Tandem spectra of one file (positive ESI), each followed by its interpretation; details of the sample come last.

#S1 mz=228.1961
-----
81.070 ... 31 (C6H9+)
83.086 ... 39 (C6H11+)
95.086 ... 81 (C7H11+)
97.102 ... 35 (C7H13+)
109.102 ... 60 (C8H13+)
133.101 ... 21 (C10H13+ (loss of C3H13NO2))
163.940 ... 20
175.148 ... 100 (C13H19+ (loss of 2 H2O + NH3))
193.159 ... 50 (C13H21O+ (loss of H2O + NH3))
228.196 ... 25 (precursor)
-----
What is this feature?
Composition C13H26NO2+; not identified further. Class: Fatty Acyls. RT 1174 s.

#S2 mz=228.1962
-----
81.071 ... 30 (C6H9+)
83.086 ... 37 (C6H11+)
95.086 ... 78 (C7H11+)
97.102 ... 31 (C7H13+)
109.102 ... 58 (C8H13+)
133.101 ... 22 (C10H13+ (loss of C3H13NO2))
175.148 ... 100 (C13H19+ (loss of 2 H2O + NH3))
193.159 ... 49 (C13H21O+ (loss of H2O + NH3))
211.169 ... 17 (C13H23O2+ (loss of NH3))
228.196 ... 24 (precursor)
-----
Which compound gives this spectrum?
Composition C13H26NO2+; not identified further. RT 1180 s.

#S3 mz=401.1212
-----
85.992 ... 3
105.034 ... 33 (C7H5O+)
137.060 ... 37 (C8H9O2+)
180.228 ... 2
247.738 ... 4
281.078 ... 5
341.100 ... 28 (C17H18NaO6+ (loss of C2H4O2))
401.121 ... 100 (precursor)
-----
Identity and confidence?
Ion C19H22NaO8+, likely [M+Na]+ of C19H22O8; structure open. Class: Benzene and substituted derivatives. RT 1183 s.
Possible structures for C19H22O8 [M+Na]+ (probability): cleistenediol C, COC1C=CC(OC(C)=O)C(OC(C)=O)C1(O)COC(=O)c1ccccc1 13%; CC(=O)OC1OC(COC(=O)c2ccccc2)C(O)(C2CC2)C1OC(C)=O 9%; C=C1OC(OC)C(OC(C)=O)C(C)(OC(C)=O)C1OC(=O)c1ccccc1 5%; C=C1OC(OC)C(COC(C)=O)C(OC(C)=O)C1OC(=O)c1ccccc1 4%; COC1OC2(CC2COC(=O)c2ccccc2)C(OC(C)=O)C1OC(C)=O 3%; none of these 66%

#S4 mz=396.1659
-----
95.049 ... 5 (C6H7O+)
105.034 ... 100 (C7H5O+)
123.044 ... 39 (C7H7O2+)
137.060 ... 50 (C8H9O2+)
165.055 ... 14 (C9H9O3+)
179.070 ... 4 (C10H11O3+)
259.097 ... 3
319.118 ... 4 (C17H19O6+ (loss of C2H7NO2))
347.112 ... 17 (C18H19O7+ (loss of CH7NO))
361.128 ... 17 (C19H21O7+ (loss of H2O + NH3))
-----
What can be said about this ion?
Ion C19H26NO8+, likely [M+NH4]+ of C19H22O8; structure open. Class: Benzene and substituted derivatives. RT 1183 s.
Possible structures for C19H22O8 [M+NH4]+ (probability): COC1OC2(CC2COC(=O)c2ccccc2)C(OC(C)=O)C1OC(C)=O 5%; COC1OC2(CCC2OC(=O)c2ccccc2)C(OC(C)=O)C1OC(C)=O 5%; cleistenediol C, COC1C=CC(OC(C)=O)C(OC(C)=O)C1(O)COC(=O)c1ccccc1 4%; C=C1OC(OC)C(OC(C)=O)C(C)(OC(C)=O)C1OC(=O)c1ccccc1 3%; none of these 83%

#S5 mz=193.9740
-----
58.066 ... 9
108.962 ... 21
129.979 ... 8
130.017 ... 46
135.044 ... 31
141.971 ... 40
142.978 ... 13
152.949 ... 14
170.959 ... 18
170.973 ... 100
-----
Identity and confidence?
No annotation. RT 1184 s.

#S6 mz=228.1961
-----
81.070 ... 32 (C6H9+)
83.086 ... 42 (C6H11+)
95.086 ... 83 (C7H11+)
97.102 ... 30 (C7H13+)
109.102 ... 64 (C8H13+)
133.101 ... 21 (C10H13+ (loss of C3H13NO2))
175.148 ... 100 (C13H19+ (loss of 2 H2O + NH3))
193.159 ... 52 (C13H21O+ (loss of H2O + NH3))
211.169 ... 19 (C13H23O2+ (loss of NH3))
228.196 ... 26 (precursor)
-----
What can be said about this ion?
Composition C13H26NO2+; not identified further. RT 1186 s.

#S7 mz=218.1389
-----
57.071 ... 28 (C4H9+)
88.004 ... 9 (C2H2NO3+)
106.014 ... 100 (C2H4NO4+)
135.926 ... 3
153.937 ... 10
176.973 ... 17
177.006 ... 2
183.101 ... 3
194.983 ... 4
201.113 ... 2
-----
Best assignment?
Composition C10H20NO4+; not identified further. RT 1192 s.

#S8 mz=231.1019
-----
115.055 ... 100 (C9H7+)
128.951 ... 9
129.070 ... 18 (C10H9+)
153.070 ... 37 (C12H9+ (loss of C2H6O3))
155.086 ... 31 (C12H11+ (loss of C2H4O3))
171.080 ... 14 (C12H11O+ (loss of C2H4O2))
181.065 ... 30 (C13H9O+ (loss of CH6O2))
185.096 ... 63 (C13H13O+ (loss of CH2O2))
199.075 ... 17 (C13H11O2+ (loss of CH4O))
213.091 ... 19 (C14H13O2+ (loss of H2O))
-----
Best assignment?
[M+H]+ of Kawain (C14H14O3); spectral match. COC1=CC(=O)OC(C=Cc2ccccc2)C1. RT 1197 s.

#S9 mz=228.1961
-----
81.071 ... 33 (C6H9+)
83.086 ... 42 (C6H11+)
95.086 ... 81 (C7H11+)
97.102 ... 33 (C7H13+)
109.102 ... 62 (C8H13+)
163.940 ... 54
175.148 ... 100 (C13H19+ (loss of 2 H2O + NH3))
181.951 ... 34
186.956 ... 28
193.159 ... 57 (C13H21O+ (loss of H2O + NH3))
-----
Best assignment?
Composition C13H26NO2+; not identified further. Class: Fatty Acyls. RT 1197 s.

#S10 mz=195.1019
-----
89.060 ... 18
109.959 ... 6
116.968 ... 12
133.086 ... 6
139.039 ... 6 (C7H7O3+ (loss of C4H8))
154.062 ... 100 (C8H10O3+•)
164.083 ... 4
167.070 ... 3
180.078 ... 3
195.102 ... 11 (precursor)
-----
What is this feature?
Composition C11H15O3+; not identified further. Class: Phenols. RT 1197 s.

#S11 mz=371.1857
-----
151.039 ... 14 (C8H7O3+)
151.075 ... 39 (C9H11O2+)
161.096 ... 51 (C11H13O+)
165.091 ... 57 (C10H13O2+)
167.071 ... 18 (C9H11O3+)
189.091 ... 51 (C12H13O2+)
221.117 ... 100 (C13H17O3+)
324.136 ... 77 (C20H20O4+•)
339.159 ... 20 (C21H23O4+ (loss of CH4O))
371.186 ... 22 (precursor)
-----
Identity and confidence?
Composition C22H27O5+; not identified further. RT 1202 s.

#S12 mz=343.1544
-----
251.107 ... 15 (C17H15O2+ (loss of C3H8O3))
265.087 ... 15 (C17H13O3+ (loss of C3H10O2))
265.121 ... 19
269.081 ... 31 (C16H13O4+ (loss of C4H10O))
270.089 ... 32 (C16H14O4+•)
279.102 ... 19 (C18H15O3+ (loss of C2H8O2))
293.119 ... 17 (C19H17O3+ (loss of CH6O2))
311.128 ... 100 (C19H19O4+ (loss of CH4O))
325.144 ... 19 (C20H21O4+ (loss of H2O))
343.154 ... 32 (precursor)
-----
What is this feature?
Composition C20H23O5+; not identified further. RT 1203 s.

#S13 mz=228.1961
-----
81.071 ... 37 (C6H9+)
83.086 ... 40 (C6H11+)
95.086 ... 82 (C7H11+)
109.102 ... 59 (C8H13+)
163.940 ... 95
163.964 ... 45
175.148 ... 100 (C13H19+ (loss of 2 H2O + NH3))
181.951 ... 51
186.956 ... 42
193.159 ... 49 (C13H21O+ (loss of H2O + NH3))
-----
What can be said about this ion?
Composition C13H26NO2+; not identified further. RT 1203 s.

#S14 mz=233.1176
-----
91.055 ... 30 (C7H7+ benzyl/tropylium)
100.076 ... 15
117.070 ... 83 (C9H9+)
129.070 ... 6 (C10H9+)
155.086 ... 23 (C12H11+ (loss of C2H6O3))
159.081 ... 9 (C11H11O+ (loss of C3H6O2))
183.081 ... 13 (C13H11O+ (loss of CH6O2))
187.112 ... 100 (C13H15O+ (loss of CH2O2))
215.107 ... 15 (C14H15O2+ (loss of H2O))
233.118 ... 44 (precursor)
-----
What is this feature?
Putatively Dihydrokavain (C14H16O3, [M+H]+): COC1=CC(=O)OC(CCc2ccccc2)C1. RT 1206 s.

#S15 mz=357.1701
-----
90.977 ... 22
137.060 ... 13 (C8H9O2+)
167.071 ... 14 (C9H11O3+)
220.936 ... 21
283.097 ... 19 (C17H15O4+ (loss of C4H10O))
284.104 ... 20 (C17H16O4+•)
288.921 ... 21
316.131 ... 21 (C18H20O5+•)
325.144 ... 52 (C20H21O4+ (loss of CH4O))
357.170 ... 100 (precursor)
-----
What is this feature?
Composition C21H25O5+; not identified further. RT 1207 s.

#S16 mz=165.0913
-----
59.050 ... 2
105.070 ... 56 (C8H9+ (loss of C2H4O2))
109.065 ... 4
133.065 ... 88 (C9H9O+ (loss of CH4O))
137.060 ... 100 (C8H9O2+ (loss of C2H4))
141.979 ... 20
165.091 ... 70 (precursor)
-----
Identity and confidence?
Composition C10H13O2+; not identified further. RT 1208 s.

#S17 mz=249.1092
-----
59.991 ... 2
72.045 ... 8 (C3H6NO+)
84.960 ... 2
88.022 ... 18 (C3H6NS+)
100.076 ... 41 (C5H10NO+)
116.053 ... 100 (C5H10NS+)
125.986 ... 2
143.997 ... 3
176.020 ... 3
-----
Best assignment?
Ion C10H21N2OS2+, likely [M+H]+ of C10H20N2OS2; structure open. RT 1209 s.
Possible structures for C10H20N2OS2 [M+H]+ (probability): CCN(CC)C(=O)SC(=S)N(CC)CC (in silico) 21%; none of these 79%

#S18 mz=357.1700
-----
137.060 ... 11 (C8H9O2+)
175.076 ... 9 (C11H11O2+)
233.096 ... 9
265.122 ... 14 (C18H17O2+ (loss of C3H8O3))
284.104 ... 20 (C17H16O4+•)
293.117 ... 14 (C19H17O3+ (loss of C2H8O2))
315.123 ... 17 (C18H19O5+ (loss of C3H6))
316.131 ... 27 (C18H20O5+•)
325.144 ... 100 (C20H21O4+ (loss of CH4O))
357.170 ... 17 (precursor)
-----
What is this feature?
Composition C21H25O5+; not identified further. RT 1218 s.

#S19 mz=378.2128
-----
79.055 ... 24 (C6H7+)
93.070 ... 30 (C7H9+)
121.101 ... 100 (C9H13+)
181.122 ... 3
241.143 ... 6 (C13H21O4+)
301.165 ... 35 (C15H25O6+ (loss of C2H7NO2))
-----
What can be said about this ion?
Ion C17H32NO8+, likely [M+NH4]+ of C17H28O8; structure open. RT 1220 s.
Possible structures for C17H28O8 [M+NH4]+ (probability): 4,6,8-triacetyloxynonan-2-yl acetate, CC(=O)OC(C)CC(CC(CC(C)OC(C)=O)OC(C)=O)OC(C)=O 21%; [5-acetyloxy-3,3-bis(2-acetyloxyethyl)pentyl] acetate, CC(=O)OCCC(CCOC(C)=O)(CCOC(C)=O)CCOC(C)=O 14%; [(2R,3R,4R,5S)-3,4,5-triacetyloxynonan-2-yl] acetate, CCCCC(OC(C)=O)C(OC(C)=O)C(OC(C)=O)C(C)OC(C)=O 6%; none of these 59%

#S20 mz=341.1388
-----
133.028 ... 6 (C8H5O2+)
133.065 ... 4
135.044 ... 5 (C8H7O2+)
137.060 ... 13 (C8H9O2+)
153.055 ... 3
163.075 ... 100 (C10H11O2+)
165.055 ... 29 (C9H9O3+)
177.055 ... 6 (C10H9O3+)
323.128 ... 2
341.138 ... 27 (precursor)
-----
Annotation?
Composition C20H21O5+; not identified further. RT 1221 s.

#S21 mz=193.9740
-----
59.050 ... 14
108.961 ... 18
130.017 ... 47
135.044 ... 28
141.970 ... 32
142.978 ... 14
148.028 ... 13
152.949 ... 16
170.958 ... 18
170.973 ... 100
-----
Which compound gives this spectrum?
Unknown. RT 1221 s.

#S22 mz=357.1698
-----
90.977 ... 12
181.087 ... 19 (C10H13O3+)
203.107 ... 11 (C13H15O2+)
220.934 ... 12
265.123 ... 12 (C18H17O2+ (loss of C3H8O3))
284.105 ... 18 (C17H16O4+•)
288.923 ... 15
293.118 ... 11 (C19H17O3+ (loss of C2H8O2))
325.143 ... 100 (C20H21O4+ (loss of CH4O))
357.170 ... 25 (precursor)
-----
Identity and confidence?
Composition C21H25O5+; not identified further. RT 1224 s.

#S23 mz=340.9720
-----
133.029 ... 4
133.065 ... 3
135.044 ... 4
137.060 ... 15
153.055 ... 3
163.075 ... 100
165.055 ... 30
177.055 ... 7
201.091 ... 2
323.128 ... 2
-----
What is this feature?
No confident match or formula. RT 1230 s.

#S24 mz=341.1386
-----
133.029 ... 6 (C8H5O2+)
133.065 ... 3
135.044 ... 5 (C8H7O2+)
137.060 ... 14 (C8H9O2+)
153.055 ... 3
163.075 ... 100 (C10H11O2+)
165.055 ... 27 (C9H9O3+)
177.055 ... 7 (C10H9O3+)
341.138 ... 32 (precursor)
-----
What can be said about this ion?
Composition C20H21O5+; not identified further. RT 1232 s.

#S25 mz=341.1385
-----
133.029 ... 6 (C8H5O2+)
133.065 ... 4 (C9H9O+)
135.044 ... 4 (C8H7O2+)
137.060 ... 14 (C8H9O2+)
153.055 ... 3
163.075 ... 100 (C10H11O2+)
165.055 ... 30 (C9H9O3+)
177.055 ... 7 (C10H9O3+)
323.128 ... 2
341.138 ... 29 (precursor)
-----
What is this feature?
Composition C20H21O5+; not identified further. RT 1238 s.

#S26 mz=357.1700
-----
137.060 ... 34 (C8H9O2+)
151.075 ... 37 (C9H11O2+)
165.091 ... 12 (C10H13O2+)
167.070 ... 20 (C9H11O3+)
181.086 ... 12 (C10H13O3+)
193.086 ... 32 (C11H13O3+)
233.117 ... 27 (C14H17O3+)
301.107 ... 15 (C17H17O5+ (loss of C4H8))
316.130 ... 100 (C18H20O5+•)
357.169 ... 27 (precursor)
-----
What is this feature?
Composition C21H25O5+; not identified further. RT 1243 s.

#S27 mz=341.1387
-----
133.028 ... 6 (C8H5O2+)
133.065 ... 4
135.044 ... 5 (C8H7O2+)
137.060 ... 15 (C8H9O2+)
153.055 ... 3
163.075 ... 100 (C10H11O2+)
165.055 ... 30 (C9H9O3+)
177.055 ... 7 (C10H9O3+)
201.091 ... 2
341.138 ... 30 (precursor)
-----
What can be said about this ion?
Composition C20H21O5+; not identified further. RT 1244 s.

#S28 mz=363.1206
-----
90.977 ... 4
105.034 ... 82 (C7H5O+)
111.044 ... 2
121.029 ... 19 (C7H5O2+)
139.039 ... 6 (C7H7O3+)
181.050 ... 4 (C9H9O4+)
363.120 ... 100 (precursor)
-----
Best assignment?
Composition C20H20NaO5+; not identified further. This ion alone may not settle the call. RT 1244 s.

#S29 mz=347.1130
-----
80.949 ... 14
90.977 ... 2
95.050 ... 12 (C6H7O+)
105.034 ... 91 (C7H5O+)
123.044 ... 100 (C7H7O2+)
137.060 ... 2
165.055 ... 12 (C9H9O3+)
278.894 ... 5
-----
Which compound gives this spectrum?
Composition C18H19O7+; not identified further. RT 1247 s.
Possible structures (probability): CC(=O)OC1C=CC2OC2(COC(=O)c2ccccc2)C1OC(C)=O as [M+H]+ 13%; CC(=O)OC1C=CC(O)C(O)(COC(=O)c2ccccc2)C1OC(C)=O as [M+H-H2O]+ 3%; none of these 84%

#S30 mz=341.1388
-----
133.029 ... 6 (C8H5O2+)
133.065 ... 4
135.044 ... 5 (C8H7O2+)
137.060 ... 14 (C8H9O2+)
153.055 ... 3
163.075 ... 100 (C10H11O2+)
165.055 ... 30 (C9H9O3+)
177.055 ... 6 (C10H9O3+)
201.091 ... 2
341.139 ... 29 (precursor)
-----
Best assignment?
Composition C20H21O5+; not identified further. RT 1249 s.

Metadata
Species: Piper nigrum
Mass spectrometer: Q Exactive
Material: leaf
Data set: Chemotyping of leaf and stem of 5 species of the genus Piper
Tags: piper
